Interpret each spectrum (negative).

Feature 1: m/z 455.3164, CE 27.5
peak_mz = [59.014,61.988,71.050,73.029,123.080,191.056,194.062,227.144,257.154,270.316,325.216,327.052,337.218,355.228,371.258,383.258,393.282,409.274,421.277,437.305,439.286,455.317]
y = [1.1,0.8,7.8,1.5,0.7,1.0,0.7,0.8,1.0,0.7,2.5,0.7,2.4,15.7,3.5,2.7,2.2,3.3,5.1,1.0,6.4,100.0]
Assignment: Likely formula C29H44O4 ([M-H]-, ion C29H43O4-). Confidence 0.98.
Peak formulas, by exact mass: 59.014 C2H3O2- | 71.050 C4H7O- | 73.029 C3H5O2- | 123.080 C8H11O- | 227.144 C16H19O- | 257.154 C17H21O2- | 325.216 C22H29O2- | 337.218 C23H29O2- | 355.228 C23H31O3- | 371.258 C24H35O3- (C5H8O lost) | 383.258 C25H35O3- (C4H8O lost) | 409.274 C27H37O3- (C2H6O lost) | 437.305 C29H41O3- (H2O lost) | 439.286 C28H39O4- (CH4 lost) | 455.317 precursor
Chance of each structure for C29H44O4 [M-H]-: 0.10 CC(=O)CCCC(C)C1CCC2(C)C3=C(C(=O)CC12C)C1(C)CCC(O)C(C)(C)C1CC3=O | 0.03 CCC(=O)CCC(C)C1CCC2(C)C3=C(C(=O)CC12C)C1(C)CCC(=O)C(C)(C)C1CC3O (in silico) | 0.87 other

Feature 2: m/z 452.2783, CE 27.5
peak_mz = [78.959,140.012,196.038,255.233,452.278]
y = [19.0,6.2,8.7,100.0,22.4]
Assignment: LPE 16:0, C21H44NO7P, [M-H]-; lysophosphatidylethanolamine by its class-specific fragments.
Peak formulas, by exact mass: 78.959 O3P- | 140.012 C2H7NO4P- | 196.038 C5H11NO5P- | 255.233 C16H31O2- | 452.278 precursor

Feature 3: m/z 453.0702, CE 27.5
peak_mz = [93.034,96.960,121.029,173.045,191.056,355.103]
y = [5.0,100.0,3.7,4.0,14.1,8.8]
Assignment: Likely formula C16H22O13S ([M-H]-, ion C16H21O13S-). Confidence 0.91.
Peak formulas, by exact mass: 93.034 C6H5O- | 96.960 HO4S- | 173.045 C7H9O5- | 191.056 C7H11O6- | 355.103 C16H19O9- (H2O4S lost)
Chance of each structure for C16H22O13S [M-H]-: 0.12 O=C(O)C1=COC(OC2OC(CO)C(O)C(O)C2O)C2C(COS(=O)(=O)O)=CCC12 (in silico) | 0.03 C=CC1C(OC2OC(CO)C(O)C(O)C2O)OC=C2C(=O)OCCC21OS(=O)(=O)O (in silico) | 0.85 other

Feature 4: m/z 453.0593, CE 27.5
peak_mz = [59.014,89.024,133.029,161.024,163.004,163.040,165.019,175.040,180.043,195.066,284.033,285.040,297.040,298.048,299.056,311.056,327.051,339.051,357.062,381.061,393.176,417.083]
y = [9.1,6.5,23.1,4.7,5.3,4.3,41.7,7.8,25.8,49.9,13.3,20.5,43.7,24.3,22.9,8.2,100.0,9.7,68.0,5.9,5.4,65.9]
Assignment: Level 3: related to the [M+Cl]- ion of Orientin, O=c1cc(-c2ccc(O)c(O)c2)oc2c(C3OC(CO)C(O)C(O)C3O)c(O)cc(O)c12, with -CH2O (-30.0106 Da). Likely C20H18O10, observed as [M+Cl]-. The scaffold is a hypothesis.
Peak formulas, by exact mass: 133.029 C8H5O2- | 161.024 C9H5O3- | 163.040 C9H7O3- | 165.019 C8H5O4- | 175.040 C10H7O3- | 284.033 C15H8O6-• | 285.040 C15H9O6- | 297.040 C16H9O6- | 298.048 C16H10O6-• | 299.056 C16H11O6- | 311.056 C17H11O6- | 327.051 C17H11O7- | 339.051 C18H11O7- | 357.062 C18H13O8- (C2H5ClO2 lost) | 417.083 C20H17O10- (HCl lost)

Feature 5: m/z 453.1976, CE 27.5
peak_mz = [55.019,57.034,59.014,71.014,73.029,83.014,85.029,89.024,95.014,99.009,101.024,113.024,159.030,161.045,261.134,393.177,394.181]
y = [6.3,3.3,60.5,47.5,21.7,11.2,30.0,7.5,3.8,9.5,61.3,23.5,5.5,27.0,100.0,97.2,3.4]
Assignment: Level 3: related to the [M+HCOO]- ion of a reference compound, CC1OC(OCC2OC(OCC3CCC4CC3C4(C)C)C(O)C(O)C2O)C(O)C(O)C1O, with -C4H6 (-54.0470 Da). Ion C19H33O12-, neutral C18H32O10. The link is tentative.
Peak formulas, by exact mass: 55.019 C3H3O- | 57.034 C3H5O- | 59.014 C2H3O2- | 71.014 C3H3O2- | 73.029 C3H5O2- | 83.014 C4H3O2- | 85.029 C4H5O2- | 89.024 C3H5O3- | 95.014 C5H3O2- | 99.009 C4H3O3- | 101.024 C4H5O3- | 113.024 C5H5O3- | 159.030 C6H7O5- | 161.045 C6H9O5- | 261.134 C12H21O6-

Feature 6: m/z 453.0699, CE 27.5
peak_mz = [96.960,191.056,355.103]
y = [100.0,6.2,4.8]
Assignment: Best ion formula, uncertain: C16H21O13S-. Confidence 0.81.
Peak formulas, by exact mass: 96.960 HO4S- | 191.056 C7H11O6- | 355.103 C16H19O9- (H2O4S lost)

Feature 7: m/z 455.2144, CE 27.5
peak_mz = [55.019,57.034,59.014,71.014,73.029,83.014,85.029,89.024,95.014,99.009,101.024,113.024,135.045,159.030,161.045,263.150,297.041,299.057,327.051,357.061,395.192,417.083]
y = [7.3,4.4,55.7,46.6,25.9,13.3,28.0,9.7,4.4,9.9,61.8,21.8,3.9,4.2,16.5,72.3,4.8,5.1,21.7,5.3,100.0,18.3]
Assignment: Likely formula C17H32O10 ([M+CH3COO]-, ion C19H35O12-). Confidence 0.94.
Peak formulas, by exact mass: 55.019 C3H3O- | 57.034 C3H5O- | 59.014 C2H3O2- | 71.014 C3H3O2- | 73.029 C3H5O2- | 83.014 C4H3O2- | 85.029 C4H5O2- | 89.024 C3H5O3- | 95.014 C5H3O2- | 99.009 C4H3O3- | 101.024 C4H5O3- | 113.024 C5H5O3- | 159.030 C6H7O5- | 161.045 C6H9O5- | 263.150 C12H23O6- | 395.192 C17H31O10- (C2H4O2 lost)

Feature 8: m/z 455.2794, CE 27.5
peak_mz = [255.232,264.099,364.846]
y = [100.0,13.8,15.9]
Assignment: Composition C28H39O5-; not identified further. Confidence 0.95.
Peak formulas, by exact mass: 255.232 C16H31O2-

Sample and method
Species named by the depositors: Nerium oleander
Instrument: Q Exactive
Title: Reference metabolome of Nerium oleander, several tissues, redundant spectra removed
